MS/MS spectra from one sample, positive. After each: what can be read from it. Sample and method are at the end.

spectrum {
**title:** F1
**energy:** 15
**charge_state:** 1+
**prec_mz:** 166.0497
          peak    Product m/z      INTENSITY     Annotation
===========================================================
             1         54.036              8
             2         79.054             11 C6H7+ (C2HNO3 lost)
             3         80.049             20 C5H6N+ (C3H2O3 lost)
             4         81.035             11
             5         82.067              8
             6         92.050             22 C6H6N+ (C2H2O3 lost)
             7         94.931             11
             8         96.042              7
             9        106.063              9
            10        106.068              8
            11        108.044             31 C6H6NO+ (C2H2O2 lost)
            12        109.052             23     C6H7NO+•
            13        112.089              9
            14        120.044             18 C7H6NO+ (CH2O2 lost)
            15        120.056             10
            16        121.066              8
            17        121.075             11
            18        122.058             10
            19        122.100              9
            20        123.024              7
            21        123.067              8
            22        124.042             17
            23        125.059             13
            24        126.056              6
            25        136.041              7
            26        138.172              8
            27        140.038              7
            28        147.054             14
            29        148.038             67 C8H6NO2+ (H2O lost)
            30        148.165              6
            31        149.072             12
            32        150.051              6
            33        151.060              7
            34        152.034            100 C7H6NO3+ (CH2 lost)
            35        161.070             11
            36        166.053             24
}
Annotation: Ion formula C8H8NO3+; adduct and structure open. (p = 0.91). Elutes at 1.3 min.
Structure candidates for C8H7NO3 [M+H]+, most likely first: 3-hydroxy-2,3-dihydro-1H-indole-5,6-dione, O=C1C=C2NCC(O)C2=CC1=O, p=0.07; Noradrenochrome oxidised, O=C1C=C2C(=NCC2O)CC1=O, p=0.05; Formylanthranilic acid, O=CNc1ccccc1C(=O)O, p=0.05; not listed, p=0.83

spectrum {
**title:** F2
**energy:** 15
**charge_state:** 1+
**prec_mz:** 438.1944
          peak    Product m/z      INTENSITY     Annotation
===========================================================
             1         81.034             15       C5H5O+
             2         86.098             12
             3         88.038              8     C3H6NO2+
             4         96.043             10      C5H6NO+
             5        112.040             24
             6        127.040              9
             7        132.103             22    C6H14NO2+
             8        136.062              7
             9        143.058              9
            10        144.101              7    C7H14NO2+
            11        148.078              9
            12        161.068             11
            13        164.109             12
            14        165.107              6
            15        174.075              9    C7H12NO4+
            16        183.099              7
            17        186.024              6     C3H8NO8+
            18        188.070              8   C11H10NO2+
            19        210.113             23   C11H16NO3+
            20        211.117             15     C8H19O6+
            21        212.124             11
            22        212.130             12
            23        230.043              7    C12H8NO4+
            24        230.138            100   C11H20NO4+
            25        231.138              9    C15H19O2+
            26        248.148              8   C11H22NO5+
            27        258.133             82   C12H20NO5+
            28        259.135             17
            29        273.129              6
            30        276.143             63   C12H22NO6+
            31        277.149             10
            32        303.827              6
            33        313.218             12
            34        375.876              8
            35        411.221              6
            36        438.195             11 C18H32NO11+ precursor
}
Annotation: Ion formula C18H32NO11+; adduct and structure open. (p = 0.92). Elutes at 1.4 min.
Structure candidates for C18H33NO12 [M+H-H2O]+, most likely first: CC(C)CC(NCC1(O)OC(CO)C(OC2OC(CO)C(O)C(O)C2O)C1O)C(=O)O, p=0.10; CC(C)CC(NCC1(O)OCC(O)C(OC2OC(CO)C(O)C(O)C2O)C1O)C(=O)O, p=0.04; not listed, p=0.86

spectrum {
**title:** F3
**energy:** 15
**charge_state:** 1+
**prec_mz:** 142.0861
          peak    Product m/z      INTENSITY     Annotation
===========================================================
             1         58.065             11 C3H8N+ (C4H4O2 lost)
             2         68.050             28 C4H6N+ (C3H6O2 lost)
             3         69.033              8 C4H5O+ (C3H7NO lost)
             4         70.037             17
             5         70.065             22 C4H8N+ (C3H4O2 lost)
             6         75.024             14
             7         78.080             16
             8         84.057             14
             9         84.082             27 C5H10N+ (C2H2O2 lost)
            10         97.074             13
            11         98.061            100 C5H8NO+ (C2H4O lost)
            12        113.041             23
            13        130.027             10
            14        142.083             53
            15        142.089             33
}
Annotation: Ion formula C7H12NO2+; adduct and structure open. (p = 0.94). Elutes at 1.4 min.

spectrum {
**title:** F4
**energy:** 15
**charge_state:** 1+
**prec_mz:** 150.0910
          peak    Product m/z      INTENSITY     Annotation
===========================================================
             1         51.963              2
             2         68.050              2 C4H6N+ (C5H6O lost)
             3         80.050             12 C5H6N+ (C4H6O lost)
             4         92.050              2 C6H6N+ (C3H6O lost)
             5        107.092              3
             6        108.044             38 C6H6NO+ (C3H6 lost)
             7        109.051             18     C6H7NO+•
             8        110.035              4
             9        117.060              3
            10        120.045             17 C7H6NO+ (C2H6 lost)
            11        121.075              2
            12        122.023              2
            13        122.060              2 C7H8NO+ (C2H4 lost)
            14        134.060              4 C8H8NO+ (CH4 lost)
            15        136.017              2
            16        150.091            100 C9H12NO+ precursor
}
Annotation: Ion formula C9H12NO+; adduct and structure open. (p = 0.99). Elutes at 1.5 min.

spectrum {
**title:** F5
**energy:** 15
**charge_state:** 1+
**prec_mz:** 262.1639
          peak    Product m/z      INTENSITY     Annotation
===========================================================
             1         78.047              7
             2         83.048              6
             3         83.976              7
             4         85.029            100      C4H5O2+
             5        101.061              7
             6        109.986              7
             7        112.998              9
             8        114.067             10
             9        117.067              6
            10        122.061             10      C7H8NO+
            11        122.979              8
            12        124.063              8
            13        131.072              7
            14        132.079              9
            15        144.103             25    C7H14NO2+
            16        145.051              7
            17        146.058             12
            18        146.082              7
            19        147.043              9
            20        149.048              8
            21        152.069             11
            22        159.089             14
            23        161.107             11
            24        162.090              8    C10H12NO+
            25        164.084              6
            26        167.125              9
            27        168.894              6
            28        175.123              8
            29        179.953              8
            30        180.956              6
            31        184.067              9
            32        200.130             21
            33        220.058             10
            34        228.083              8
            35        228.105              7
            36        262.163             18 C12H24NO5+ precursor
}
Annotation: Level 3: CAR 5:0;O | C12H23NO5 | [M+H]+. Elutes at 1.5 min.

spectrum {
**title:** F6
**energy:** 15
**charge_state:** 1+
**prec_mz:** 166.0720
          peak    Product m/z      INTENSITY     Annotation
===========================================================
             1         53.990              4
             2         67.029              5 C3H3N2+ (C3H5N3O lost)
             3         82.040              5 C3H4N3+ (C3H4N2O lost)
             4         94.041              7 C4H4N3+ (C2H4N2O lost)
             5        108.045              5
             6        109.051             13 C4H5N4+ (C2H3NO lost)
             7        110.035             16 C4H4N3O+ (C2H4N2 lost)
             8        121.051              4 C5H5N4+ (CH3NO lost)
             9        134.045              5 C5H4N5+ (CH4O lost)
            10        135.030             76 C5H3N4O+ (CH5N lost)
            11        136.026              4
            12        136.036              4
            13        149.045             83 C6H5N4O+ (NH3 lost)
            14        150.052              9
            15        166.072            100 C6H8N5O+ precursor
}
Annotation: C6H7N5O, [M+H]+: 1-Methylguanine or an isomer (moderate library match). Cn1c(N)nc2[nH]cnc2c1=O. Elutes at 1.6 min.

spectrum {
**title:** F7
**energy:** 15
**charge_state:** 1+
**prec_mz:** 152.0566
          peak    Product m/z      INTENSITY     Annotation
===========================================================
             1         77.042              5
             2         82.064             13
             3         93.010              7
             4         94.040             13 C4H4N3+ (CH2N2O lost)
             5         94.068             10
             6         95.014             15
             7        101.038              5
             8        101.850              7
             9        107.035             10 C4H3N4+ (CH3NO lost)
            10        107.059              5
            11        108.044              5
            12        108.068             14
            13        109.028              6
            14        110.035             48 C4H4N3O+ (CH2N2 lost)
            15        110.097             11
            16        112.074              5
            17        121.078             13
            18        127.087              5
            19        128.053             14
            20        134.060              4
            21        135.030            100 C5H3N4O+ (NH3 lost)
            22        135.056              5
            23        135.078              9
            24        135.099              6
            25        136.016             20
            26        136.025              6
            27        136.034             12
            28        136.041              7
            29        137.014              6
            30        138.017              6
            31        152.057             24 C5H6N5O+ precursor
}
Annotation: Ion formula C5H6N5O+; adduct and structure open. (p = 0.98). Elutes at 1.7 min.

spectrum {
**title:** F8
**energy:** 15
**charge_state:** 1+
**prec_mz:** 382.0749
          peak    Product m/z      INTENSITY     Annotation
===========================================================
             1        119.036              5
             2        132.044             81      C8H6NO+
             3        133.048              8
             4        135.067              7
             5        136.061             21    C4H10NO4+
             6        148.062             12
             7        160.039            100     C9H6NO2+
             8        161.043             12
             9        162.077             45
            10        178.049             36     C9H8NO3+
            11        188.034             26    C10H6NO3+
            12        188.056             24    C7H10NO5+
            13        192.051             19    C6H10NO6+
            14        206.044             81    C10H8NO4+
            15        206.067              5
            16        207.047             11
            17        234.061             14    C8H12NO7+
            18        252.072             79
            19        253.074              5
}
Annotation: Ion C16H16NO10+, likely [M+H]+ of C16H15NO10; structure open. (p = 0.95). Elutes at 1.8 min.

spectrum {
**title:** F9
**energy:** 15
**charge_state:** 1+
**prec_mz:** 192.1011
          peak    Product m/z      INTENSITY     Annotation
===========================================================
             1         81.033              7       C5H5O+
             2         81.053              7
             3         95.062              7
             4         96.044             43 C5H6NO+ (C6H8O lost)
             5         97.029              8 C5H5O2+ (C6H9N lost)
             6        103.057              7
             7        109.077              9
             8        117.056             10      C8H7N+•
             9        118.060             16
            10        118.064             17 C8H8N+ (C3H6O2 lost)
            11        119.047              9
            12        121.075             11
            13        126.055              8 C6H8NO2+ (C5H6 lost)
            14        130.065              8 C9H8N+ (C2H6O2 lost)
            15        131.073             10      C9H9N+•
            16        133.074              7
            17        134.099              9
            18        136.076             17 C8H10NO+ (C3H4O lost)
            19        137.060             14 C8H9O2+ (C3H5N lost)
            20        138.051              7
            21        146.096             13 C10H12N+ (CH2O2 lost)
            22        147.090             14
            23        147.100              7
            24        148.074             16
            25        148.098              7
            26        148.111             10 C10H14N+ (CO2 lost)
            27        149.046              9    C8H7NO2+•
            28        150.091             16 C9H12NO+ (C2H2O lost)
            29        155.128              8
            30        164.071             87 C9H10NO2+ (C2H4 lost)
            31        165.071              8
            32        165.101              7
            33        167.082              9
            34        175.100              7
            35        176.149              8
            36        192.101            100 C11H14NO2+ precursor
}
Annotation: Ion formula C11H14NO2+; adduct and structure open. (p = 0.96). Elutes at 1.9 min.

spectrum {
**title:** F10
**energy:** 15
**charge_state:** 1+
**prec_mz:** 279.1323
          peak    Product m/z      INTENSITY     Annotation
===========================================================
             1         86.060             15      C4H8NO+
             2        103.054             23        C8H7+
             3        109.076              4      C6H9N2+
             4        120.081            100      C8H10N+
             5        121.076              6      C7H9N2+
             6        121.085              9
             7        132.065             27    C5H10NO3+
             8        175.123              9    C11H15N2+
             9        193.133             16 C11H17N2O+ (C3H2O3 lost)
}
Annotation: Ion C14H19N2O4+, likely [M+H]+ of C14H18N2O4; structure open. (p = 0.93). Elutes at 1.9 min.
Structure candidates for C14H18N2O4 [M+H]+, most likely first: NC(Cc1ccccc1)C(=O)N1CC(O)CC1C(=O)O, p=0.30; NC(Cc1ccccc1)C(=O)OC1CNC(C(=O)O)C1, p=0.04; CC(=O)CC(N)C(=O)NC(Cc1ccccc1)C(=O)O (in silico), p=0.03; not listed, p=0.63

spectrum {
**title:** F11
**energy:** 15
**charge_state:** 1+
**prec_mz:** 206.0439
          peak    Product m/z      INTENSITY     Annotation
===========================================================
             1         77.039              8
             2        104.050              5       C7H6N+
             3        132.044            100 C8H6NO+ (C2H2O3 lost)
             4        133.048              7
             5        160.039             35 C9H6NO2+ (CH2O2 lost)
             6        178.050              8 C9H8NO3+ (CO lost)
}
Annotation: C10H7NO4, seen as [M+H]+. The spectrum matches xanthurenic acid, O=C(O)c1cc(O)c2cccc(O)c2n1 (MSI level 2). Elutes at 1.9 min.

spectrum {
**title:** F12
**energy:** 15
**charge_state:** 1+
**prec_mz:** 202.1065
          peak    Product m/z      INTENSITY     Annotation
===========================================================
             1         77.039              7        C6H5+
             2        104.050              6 C7H6N+ (C2H10O4 lost)
             3        132.045            100 C8H6NO+ (CH10O3 lost)
             4        160.039             36
             5        178.050              9
}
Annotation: Ion formula C9H16NO4+; adduct and structure open. This ion alone may not settle the call. (p = 0.93). Elutes at 1.9 min.

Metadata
Mass spectrometer: Waters SYNAPT G2-S
